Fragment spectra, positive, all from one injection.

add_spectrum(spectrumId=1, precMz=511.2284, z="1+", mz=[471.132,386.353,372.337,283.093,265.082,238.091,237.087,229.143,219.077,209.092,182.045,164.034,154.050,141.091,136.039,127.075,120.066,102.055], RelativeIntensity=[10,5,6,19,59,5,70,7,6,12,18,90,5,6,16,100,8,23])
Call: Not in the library, but it fragments like 2-ethyl-4-[(z)-2-[(3-formamido-2-hydroxybenzoyl)amino]but-2-enoyl]oxy-3-(2-methylbutanoyloxy)pentanoic acid (CC=C(NC(=O)c1cccc(NC=O)c1O)C(=O)OC(C)C(OC(=O)C(C)CC)C(CC)C(=O)O) offset by +18.0106 = +H2O. (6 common, 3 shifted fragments) Ion formula C24H35N2O10+. Treat the relationship as a lead only. Observed at 350 s.

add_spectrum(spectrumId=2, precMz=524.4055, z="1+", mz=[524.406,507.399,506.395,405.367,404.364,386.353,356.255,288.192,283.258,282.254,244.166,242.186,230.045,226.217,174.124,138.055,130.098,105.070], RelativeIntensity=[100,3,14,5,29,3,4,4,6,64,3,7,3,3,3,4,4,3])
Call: Ion formula probably C29H54N3O5+. (p = 0.57). Observed at 353 s.

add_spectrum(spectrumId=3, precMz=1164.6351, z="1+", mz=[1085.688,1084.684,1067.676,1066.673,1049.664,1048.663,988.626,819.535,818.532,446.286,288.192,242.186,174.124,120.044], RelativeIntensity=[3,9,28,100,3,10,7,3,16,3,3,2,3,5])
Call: Unknown. Observed at 354 s.

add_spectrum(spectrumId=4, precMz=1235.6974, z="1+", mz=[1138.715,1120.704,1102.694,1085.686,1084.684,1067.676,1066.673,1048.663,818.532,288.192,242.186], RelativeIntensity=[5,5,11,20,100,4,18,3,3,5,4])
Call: Not annotated. Observed at 356 s.

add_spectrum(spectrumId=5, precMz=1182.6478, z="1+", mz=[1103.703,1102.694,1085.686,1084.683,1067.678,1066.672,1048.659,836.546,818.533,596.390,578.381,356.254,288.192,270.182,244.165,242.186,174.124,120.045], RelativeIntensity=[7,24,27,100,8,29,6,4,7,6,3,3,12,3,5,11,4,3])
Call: No confident match or formula. Observed at 360 s.

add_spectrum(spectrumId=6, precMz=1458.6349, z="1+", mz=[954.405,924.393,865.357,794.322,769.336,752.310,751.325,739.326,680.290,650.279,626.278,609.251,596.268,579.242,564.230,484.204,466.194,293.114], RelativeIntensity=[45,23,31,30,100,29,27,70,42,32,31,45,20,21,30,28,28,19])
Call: Not annotated. Observed at 360 s.

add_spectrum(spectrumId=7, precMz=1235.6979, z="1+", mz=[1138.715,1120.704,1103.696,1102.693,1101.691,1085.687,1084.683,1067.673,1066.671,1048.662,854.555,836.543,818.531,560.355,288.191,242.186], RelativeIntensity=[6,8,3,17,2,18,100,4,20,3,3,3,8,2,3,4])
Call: No annotation. Observed at 362 s.

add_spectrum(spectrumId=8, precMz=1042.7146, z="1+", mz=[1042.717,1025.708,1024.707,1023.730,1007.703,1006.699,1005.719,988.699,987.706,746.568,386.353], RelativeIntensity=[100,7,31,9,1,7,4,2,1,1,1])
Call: No annotation. Observed at 372 s.

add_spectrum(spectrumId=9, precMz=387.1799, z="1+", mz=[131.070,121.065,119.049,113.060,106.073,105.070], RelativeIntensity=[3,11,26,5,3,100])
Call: Composition C22H27O6+; not identified further. (p = 0.99). Observed at 375 s.

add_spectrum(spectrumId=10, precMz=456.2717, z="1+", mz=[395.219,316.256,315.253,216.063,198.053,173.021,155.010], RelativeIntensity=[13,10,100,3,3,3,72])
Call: Composition C20H43NO8P+; not identified further. (p = 1.00). Observed at 378 s.

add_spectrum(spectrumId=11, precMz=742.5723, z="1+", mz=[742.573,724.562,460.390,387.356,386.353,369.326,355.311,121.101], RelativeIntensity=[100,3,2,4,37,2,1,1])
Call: No confident match or formula. Observed at 379 s.

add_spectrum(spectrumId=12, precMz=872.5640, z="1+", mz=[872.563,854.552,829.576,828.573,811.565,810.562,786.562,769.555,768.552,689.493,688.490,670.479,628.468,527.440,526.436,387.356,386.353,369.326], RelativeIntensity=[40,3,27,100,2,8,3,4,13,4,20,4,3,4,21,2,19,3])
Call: Unassigned. Observed at 380 s.

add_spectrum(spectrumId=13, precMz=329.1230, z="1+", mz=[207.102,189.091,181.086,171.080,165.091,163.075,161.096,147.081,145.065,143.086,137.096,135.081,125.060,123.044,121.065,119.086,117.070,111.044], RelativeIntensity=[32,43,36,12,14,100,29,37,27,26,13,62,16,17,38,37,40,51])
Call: Peaks explained: 163.075 C10H11O2+, 135.081 C9H11O+, 111.044 C6H7O2+. Ion C15H21O8+, likely [M+H]+ of C15H20O8; structure open. (p = 0.89). Observed at 382 s.

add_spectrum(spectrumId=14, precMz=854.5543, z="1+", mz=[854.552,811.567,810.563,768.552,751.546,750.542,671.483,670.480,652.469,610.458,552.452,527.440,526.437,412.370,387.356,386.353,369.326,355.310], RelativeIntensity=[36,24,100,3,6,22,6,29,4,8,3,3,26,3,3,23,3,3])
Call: No confident match or formula. Observed at 389 s.

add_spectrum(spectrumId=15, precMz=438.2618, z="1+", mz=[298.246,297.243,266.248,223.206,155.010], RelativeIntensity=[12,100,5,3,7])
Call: Fragments: 297.243 C18H33O3+, 266.248 C17H32NO+, 155.010 C3H8O5P+. Level 3: LPE 15:1 | C20H40NO7P | [M+H]+. Observed at 398 s.

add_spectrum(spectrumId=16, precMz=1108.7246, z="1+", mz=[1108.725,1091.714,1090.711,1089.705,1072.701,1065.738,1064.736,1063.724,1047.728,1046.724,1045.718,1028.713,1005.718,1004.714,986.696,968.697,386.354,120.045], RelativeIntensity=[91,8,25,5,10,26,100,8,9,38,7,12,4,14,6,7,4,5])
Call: Unknown. Observed at 399 s.

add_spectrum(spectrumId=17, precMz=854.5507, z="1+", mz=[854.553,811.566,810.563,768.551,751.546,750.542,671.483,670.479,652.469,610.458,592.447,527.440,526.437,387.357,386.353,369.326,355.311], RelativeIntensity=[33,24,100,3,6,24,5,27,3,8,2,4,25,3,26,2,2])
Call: Unassigned. Observed at 401 s.

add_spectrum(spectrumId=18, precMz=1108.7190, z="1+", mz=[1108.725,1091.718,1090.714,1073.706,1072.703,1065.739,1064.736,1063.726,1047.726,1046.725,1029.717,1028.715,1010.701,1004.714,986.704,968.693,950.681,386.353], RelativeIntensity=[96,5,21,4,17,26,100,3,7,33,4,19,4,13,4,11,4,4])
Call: No confident match or formula. Observed at 403 s.

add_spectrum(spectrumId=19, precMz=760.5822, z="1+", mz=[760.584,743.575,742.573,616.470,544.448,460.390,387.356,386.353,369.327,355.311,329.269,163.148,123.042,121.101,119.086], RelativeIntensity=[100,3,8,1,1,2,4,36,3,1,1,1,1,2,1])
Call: No confident match or formula. Observed at 404 s.

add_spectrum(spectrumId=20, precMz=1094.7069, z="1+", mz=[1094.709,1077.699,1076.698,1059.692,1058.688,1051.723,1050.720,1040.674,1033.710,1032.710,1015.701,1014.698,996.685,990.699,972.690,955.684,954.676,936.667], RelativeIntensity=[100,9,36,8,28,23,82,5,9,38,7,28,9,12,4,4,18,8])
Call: Ion C58H100N3O16+, likely [M+H]+ of C58H99N3O16; structure open. (p = 0.93). Observed at 404 s.

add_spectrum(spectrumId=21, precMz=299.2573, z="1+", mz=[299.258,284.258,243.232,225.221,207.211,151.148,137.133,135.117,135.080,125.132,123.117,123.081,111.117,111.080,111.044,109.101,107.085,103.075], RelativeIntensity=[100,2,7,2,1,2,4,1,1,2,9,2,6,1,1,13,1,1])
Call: Composition C18H35O3+; not identified further. (p = 0.98). Observed at 405 s.

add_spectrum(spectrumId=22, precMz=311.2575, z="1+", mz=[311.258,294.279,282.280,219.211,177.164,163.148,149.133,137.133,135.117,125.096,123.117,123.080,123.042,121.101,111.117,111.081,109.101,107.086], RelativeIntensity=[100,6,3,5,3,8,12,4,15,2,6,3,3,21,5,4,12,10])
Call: Composition C19H35O3+; not identified further. (p = 1.00). Observed at 411 s.

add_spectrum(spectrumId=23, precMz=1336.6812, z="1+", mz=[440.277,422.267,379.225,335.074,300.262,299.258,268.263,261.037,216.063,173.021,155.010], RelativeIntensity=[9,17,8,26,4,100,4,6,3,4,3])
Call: Not annotated. Observed at 414 s.

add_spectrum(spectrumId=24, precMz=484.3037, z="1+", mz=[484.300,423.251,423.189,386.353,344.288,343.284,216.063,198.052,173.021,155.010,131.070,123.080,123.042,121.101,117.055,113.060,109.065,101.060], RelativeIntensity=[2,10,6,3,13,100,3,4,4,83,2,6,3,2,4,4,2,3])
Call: Fragments: 423.251 C20H40O7P+, 343.284 C20H39O4+, 155.010 C3H8O5P+. Composition C22H47NO8P+; not identified further. Likely class: Glycerophospholipids. (p = 0.99). Observed at 420 s.

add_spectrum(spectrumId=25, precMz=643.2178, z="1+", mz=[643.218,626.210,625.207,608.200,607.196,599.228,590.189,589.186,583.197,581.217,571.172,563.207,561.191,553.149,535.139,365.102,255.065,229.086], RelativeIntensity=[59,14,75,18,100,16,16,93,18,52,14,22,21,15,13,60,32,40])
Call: Ion C36H35O11+, likely [M+H]+ of C36H34O11; structure open. (p = 0.96). Observed at 422 s.

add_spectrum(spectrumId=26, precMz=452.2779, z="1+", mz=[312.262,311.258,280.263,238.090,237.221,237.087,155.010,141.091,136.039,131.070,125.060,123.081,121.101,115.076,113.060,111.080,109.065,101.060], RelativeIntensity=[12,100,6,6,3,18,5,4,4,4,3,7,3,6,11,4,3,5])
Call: Fragments are those of a lysophosphatidylethanolamine. Mass fits LPE 16:1, C21H42NO7P, as [M+H]+. Observed at 423 s.

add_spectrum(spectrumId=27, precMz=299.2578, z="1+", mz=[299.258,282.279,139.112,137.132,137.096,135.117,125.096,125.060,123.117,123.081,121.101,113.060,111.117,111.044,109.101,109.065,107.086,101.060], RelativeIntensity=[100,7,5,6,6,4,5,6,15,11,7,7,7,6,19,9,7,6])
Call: Composition C18H35O3+; not identified further. (p = 0.98). Observed at 427 s.

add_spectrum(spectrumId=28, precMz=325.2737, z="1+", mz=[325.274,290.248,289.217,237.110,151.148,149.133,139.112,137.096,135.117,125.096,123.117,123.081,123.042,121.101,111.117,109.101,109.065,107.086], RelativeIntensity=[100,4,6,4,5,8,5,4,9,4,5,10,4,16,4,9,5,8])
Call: Composition C20H37O3+; not identified further. (p = 0.98). Observed at 429 s.

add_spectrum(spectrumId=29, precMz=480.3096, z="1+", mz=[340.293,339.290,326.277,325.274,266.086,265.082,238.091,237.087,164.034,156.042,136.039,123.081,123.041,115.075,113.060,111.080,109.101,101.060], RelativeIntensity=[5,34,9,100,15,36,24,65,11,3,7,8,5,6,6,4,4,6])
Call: Fragments are those of a lysophosphatidylethanolamine. Mass fits LPE 18:1, C23H46NO7P, as [M+H]+. The chain is known only by its carbons and double bonds. Observed at 432 s.

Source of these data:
Acquired on: Q Exactive
Method: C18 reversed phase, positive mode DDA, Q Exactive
Run type: pooled QC
Dataset: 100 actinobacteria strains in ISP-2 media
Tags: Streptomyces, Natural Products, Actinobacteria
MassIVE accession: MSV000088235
